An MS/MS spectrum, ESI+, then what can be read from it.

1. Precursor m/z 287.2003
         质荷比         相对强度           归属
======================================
     95.0859           60     C7H11+
    111.1171           75     C8H15+
    145.1012           78    C11H13+
    159.1168           87    C12H15+
    161.1325           79    C12H17+
    175.1118           80   C12H15O+
    199.1482           55 C15H19+ (loss of C4H8O2)
    201.1638           59 C15H21+ (loss of C4H6O2)
    211.1481          103 C16H19+ (loss of C3H8O2)
    229.1588           55 C16H21O+ (loss of C3H6O)
    239.1792           75 C18H23+ (loss of CH4O2)
    241.1950          561 C18H25+ (loss of CH2O2)
    251.1793          299 C19H23+ (loss of 2 H2O)
    257.1899           83 C18H25O+ (loss of CH2O)
    259.2056          189 C18H27O+ (loss of CO)
    269.1898          856 C19H25O+ (loss of H2O)
    270.1931           63
    287.2004          999 C19H27O2+ (precursor)
Interpretation: The ion is C19H27O2+. Likely class: Steroids and steroid derivatives. Estimated probability 0.98. Elutes at 3468 s.
Chance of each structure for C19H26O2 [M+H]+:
  CC12CCC3C(CCC4C=CCCC43C=O)C1CCC2=O 12%
  CC12CCC3C(CCC4CC=CCC43C)C1C1OC1C2=O 5%
  none of these 83%

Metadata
Organism or sample type: Aspergillus nidulans
Mass spectrometer: Q Exactive
Preparation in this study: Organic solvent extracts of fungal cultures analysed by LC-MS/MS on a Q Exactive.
Genotype: wild type
Extract: organic solvent extract
Strain: FGSC A4
Title: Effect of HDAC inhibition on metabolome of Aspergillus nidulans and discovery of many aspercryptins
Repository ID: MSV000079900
